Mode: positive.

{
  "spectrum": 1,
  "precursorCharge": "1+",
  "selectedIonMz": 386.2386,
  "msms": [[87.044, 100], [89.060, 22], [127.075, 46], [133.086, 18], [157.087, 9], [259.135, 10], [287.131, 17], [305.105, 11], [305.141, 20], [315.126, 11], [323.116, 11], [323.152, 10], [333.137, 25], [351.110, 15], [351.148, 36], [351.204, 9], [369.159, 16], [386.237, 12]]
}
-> Ion C16H36NO9+, likely [M+NH4]+ of C16H32O9; structure open. Estimated probability 0.93. Observed at 4.4 min.
Fragment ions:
- 87.044 = C4H7O2+
- 89.060 = C4H9O2+
- 127.075 = C7H11O2+
- 133.086 = C6H13O3+
- 157.087 = C8H13O3+
- 386.237 = C16H36NO9+ precursor

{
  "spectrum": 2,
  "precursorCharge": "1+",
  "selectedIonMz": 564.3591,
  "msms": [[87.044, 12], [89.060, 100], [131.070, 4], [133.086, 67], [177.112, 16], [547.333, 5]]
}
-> dodecaethylene glycol, C24H50O13, [M+NH4]+, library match (level 2). SMILES OCCOCCOCCOCCOCCOCCOCCOCCOCCOCCOCCOCCO. (Organic oxygen compounds > Organooxygen compounds). Observed at 4.4 min.
Fragment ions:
- 87.044 = C4H7O2+
- 89.060 = C4H9O2+ from *CCOCCO
- 131.070 = C6H11O3+
- 133.086 = C6H13O3+ from *CCOCCOCCO
- 177.112 = C8H17O4+ from *CCOCCOCCOCCO
- 547.333 = C24H51O13+ (loss of NH3)

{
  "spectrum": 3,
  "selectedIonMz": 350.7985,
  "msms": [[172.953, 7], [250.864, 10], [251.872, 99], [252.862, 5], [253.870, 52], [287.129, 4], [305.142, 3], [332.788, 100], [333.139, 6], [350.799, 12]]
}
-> Not annotated. Observed at 4.4 min.

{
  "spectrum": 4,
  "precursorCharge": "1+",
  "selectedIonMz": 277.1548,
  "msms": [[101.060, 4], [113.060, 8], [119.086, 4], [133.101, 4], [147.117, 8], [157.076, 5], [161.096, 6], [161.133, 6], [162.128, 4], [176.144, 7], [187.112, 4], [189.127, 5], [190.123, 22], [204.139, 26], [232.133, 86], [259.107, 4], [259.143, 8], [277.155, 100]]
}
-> Ion C15H21N2O3+, likely [M+H]+ of C15H20N2O3; structure open. Estimated probability 0.88. Observed at 4.4 min.
Fragment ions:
- 101.060 = C5H9O2+
- 113.060 = C6H9O2+
- 119.086 = C9H11+
- 133.101 = C10H13+
- 147.117 = C11H15+
- 157.076 = C10H9N2+
- 161.096 = C11H13O+
- 161.133 = C12H17+
- 162.128 = C11H16N+
- 176.144 = C12H18N+
- 187.112 = C13H15O+ (loss of C2H6N2O2)
- 189.127 = C13H17O+ (loss of C2H4N2O2)
- 190.123 = C12H16NO+ (loss of C3H5NO2)
- 204.139 = C13H18NO+ (loss of C2H3NO2)
- 232.133 = C14H18NO2+ (loss of CH3NO)
- 259.143 = C15H19N2O2+ (loss of H2O)
- 277.155 = C15H21N2O3+ precursor

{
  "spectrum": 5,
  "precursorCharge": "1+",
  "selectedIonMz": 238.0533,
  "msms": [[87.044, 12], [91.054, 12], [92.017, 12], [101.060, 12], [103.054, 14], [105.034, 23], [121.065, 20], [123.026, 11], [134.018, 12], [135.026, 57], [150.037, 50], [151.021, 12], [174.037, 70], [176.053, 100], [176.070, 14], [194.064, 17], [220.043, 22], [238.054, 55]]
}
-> Ion C11H12NO3S+, likely [M+H]+ of C11H11NO3S; structure open. Estimated probability 0.80. Observed at 4.4 min.
Fragment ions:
- 87.044 = C4H7O2+
- 91.054 = C7H7+
- 92.017 = C2H6NOS+
- 101.060 = C5H9O2+
- 103.054 = C8H7+
- 105.034 = C7H5O+
- 121.065 = C8H9O+
- 123.026 = C7H7S+
- 134.018 = C8H6S+•
- 135.026 = C8H7S+
- 150.037 = C8H8NS+ (loss of C3H4O3)
- 151.021 = C8H7OS+ (loss of C3H5NO2)
- 174.037 = C10H8NS+ (loss of CH2O2 + H2O)
- 176.053 = C10H10NS+ (loss of CH2O3)
- 176.070 = C10H10NO2+ (loss of CH2OS)
- 194.064 = C10H12NOS+ (loss of CO2)
- 220.043 = C11H10NO2S+ (loss of H2O)
- 238.054 = C11H12NO3S+ precursor

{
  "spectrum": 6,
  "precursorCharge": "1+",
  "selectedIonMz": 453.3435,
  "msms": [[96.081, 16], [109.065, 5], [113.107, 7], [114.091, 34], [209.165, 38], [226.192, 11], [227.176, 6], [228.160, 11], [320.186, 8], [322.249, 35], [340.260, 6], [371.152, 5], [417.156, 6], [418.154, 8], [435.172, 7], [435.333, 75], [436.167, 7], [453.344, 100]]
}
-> Composition C24H45N4O4+; not identified further. Class: Lactams. Estimated probability 0.99. Observed at 4.4 min.
Fragment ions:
- 96.081 = C6H10N+
- 109.065 = C7H9O+
- 113.107 = C6H13N2+
- 114.091 = C6H12NO+
- 209.165 = C12H21N2O+
- 226.192 = C12H24N3O+
- 227.176 = C12H23N2O2+
- 228.160 = C12H22NO3+
- 322.249 = C18H32N3O2+
- 340.260 = C18H34N3O3+
- 435.333 = C24H43N4O3+ (loss of H2O)
- 453.344 = C24H45N4O4+ precursor

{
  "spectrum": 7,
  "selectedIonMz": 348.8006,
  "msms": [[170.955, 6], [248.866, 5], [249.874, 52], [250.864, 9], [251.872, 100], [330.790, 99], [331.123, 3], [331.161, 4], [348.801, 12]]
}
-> Unassigned. Observed at 4.4 min.

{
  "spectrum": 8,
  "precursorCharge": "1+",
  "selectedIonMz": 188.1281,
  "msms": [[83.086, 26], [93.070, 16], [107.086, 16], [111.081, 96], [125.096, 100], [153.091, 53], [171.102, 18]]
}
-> Composition C9H18NO3+; not identified further. Class: Lactones. Estimated probability 1.00. Observed at 4.5 min.
Fragment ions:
- 83.086 = C6H11+
- 93.070 = C7H9+ (loss of C2H9NO3)
- 107.086 = C8H11+ (loss of CH7NO3)
- 111.081 = C7H11O+ (loss of C2H7NO2)
- 125.096 = C8H13O+ (loss of CH5NO2)
- 153.091 = C9H13O2+ (loss of H2O + NH3)
- 171.102 = C9H15O3+ (loss of NH3)

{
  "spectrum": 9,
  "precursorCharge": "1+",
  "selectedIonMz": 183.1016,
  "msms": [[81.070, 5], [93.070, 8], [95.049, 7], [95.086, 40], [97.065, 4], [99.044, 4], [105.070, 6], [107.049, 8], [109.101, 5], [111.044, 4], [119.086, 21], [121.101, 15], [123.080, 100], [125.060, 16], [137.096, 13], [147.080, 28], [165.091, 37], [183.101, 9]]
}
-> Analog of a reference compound (COc1ccc(OC)c(CCN)c1); mass difference +0.9840, +O -HN. That gives C10H14O3 ([M+H]+). Treat the relationship as a lead only. Observed at 4.5 min.
Fragment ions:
- 81.070 = C6H9+
- 93.070 = C7H9+ (loss of C3H6O3)
- 95.086 = C7H11+ (loss of C3H4O3)
- 97.065 = C6H9O+ (loss of C4H6O2)
- 105.070 = C8H9+ (loss of C2H6O3)
- 109.101 = C8H13+ (loss of C2H2O3)
- 111.044 = C6H7O2+ (loss of C4H8O)
- 119.086 = C9H11+ (loss of CH2O2 + H2O)
- 121.101 = C9H13+ (loss of CH2O3)
- 123.080 = C8H11O+ (loss of C2H4O2)
- 125.060 = C7H9O2+ (loss of C3H6O)
- 137.096 = C9H13O+ (loss of CH2O2)
- 147.080 = C10H11O+ (loss of 2 H2O)
- 165.091 = C10H13O2+ (loss of H2O)
- 183.101 = C10H15O3+ precursor

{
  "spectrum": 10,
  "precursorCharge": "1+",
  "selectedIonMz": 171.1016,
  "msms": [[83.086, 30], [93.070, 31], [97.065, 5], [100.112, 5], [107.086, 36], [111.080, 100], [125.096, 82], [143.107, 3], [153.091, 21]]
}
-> Composition C9H15O3+; not identified further. Class: Lactones. Estimated probability 1.00. Observed at 4.5 min.
Fragment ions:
- 83.086 = C6H11+ (loss of C3H4O3)
- 93.070 = C7H9+ (loss of C2H6O3)
- 97.065 = C6H9O+ (loss of C3H6O2)
- 107.086 = C8H11+ (loss of CH2O2 + H2O)
- 111.080 = C7H11O+ (loss of C2H4O2)
- 125.096 = C8H13O+ (loss of CH2O2)
- 153.091 = C9H13O2+ (loss of H2O)

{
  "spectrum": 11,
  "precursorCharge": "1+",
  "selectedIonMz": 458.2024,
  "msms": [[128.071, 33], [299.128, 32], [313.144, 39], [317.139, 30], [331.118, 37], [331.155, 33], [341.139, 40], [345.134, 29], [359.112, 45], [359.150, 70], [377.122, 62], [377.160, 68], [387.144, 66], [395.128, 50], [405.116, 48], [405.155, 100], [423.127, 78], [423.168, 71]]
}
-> Composition C21H32NO10+; not identified further. Estimated probability 0.99. Observed at 4.5 min.
Fragment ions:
- 299.128 = C18H19O4+
- 313.144 = C19H21O4+
- 317.139 = C18H21O5+
- 331.118 = C18H19O6+
- 331.155 = C19H23O5+
- 341.139 = C20H21O5+
- 345.134 = C19H21O6+
- 359.112 = C19H19O7+ (loss of C2H13NO3)
- 359.150 = C20H23O6+ (loss of CH9NO4)
- 377.122 = C19H21O8+ (loss of C2H11NO2)
- 377.160 = C20H25O7+ (loss of CH7NO3)
- 387.144 = C21H23O7+ (loss of H9NO3)
- 405.155 = C21H25O8+ (loss of 2 H2O + NH3)

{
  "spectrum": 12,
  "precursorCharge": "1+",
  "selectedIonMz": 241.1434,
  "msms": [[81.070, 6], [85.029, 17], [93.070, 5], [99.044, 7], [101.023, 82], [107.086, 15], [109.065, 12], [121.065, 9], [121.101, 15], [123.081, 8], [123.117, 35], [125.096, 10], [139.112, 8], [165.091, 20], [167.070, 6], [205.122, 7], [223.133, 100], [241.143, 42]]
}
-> Ion C13H21O4+, likely [M+H]+ of C13H20O4; structure open. Estimated probability 0.95. Observed at 4.5 min.
Fragment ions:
- 81.070 = C6H9+
- 85.029 = C4H5O2+
- 93.070 = C7H9+
- 99.044 = C5H7O2+
- 101.023 = C4H5O3+
- 107.086 = C8H11+
- 109.065 = C7H9O+
- 121.065 = C8H9O+
- 121.101 = C9H13+
- 123.081 = C8H11O+
- 123.117 = C9H15+
- 125.096 = C8H13O+
- 139.112 = C9H15O+
- 165.091 = C10H13O2+ (loss of C3H8O2)
- 167.070 = C9H11O3+ (loss of C4H10O)
- 205.122 = C13H17O2+ (loss of 2 H2O)
- 223.133 = C13H19O3+ (loss of H2O)
- 241.143 = C13H21O4+ precursor

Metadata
Source given for the study: environmental samples
Mass spectrometer: Q Exactive
Study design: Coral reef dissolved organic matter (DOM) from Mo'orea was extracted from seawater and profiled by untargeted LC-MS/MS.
Material: seawater DOM (PPL extract)
Setting: coral reef, Mo'orea
Method: Q Exactive LC-MS/MS, PPL extract
Title: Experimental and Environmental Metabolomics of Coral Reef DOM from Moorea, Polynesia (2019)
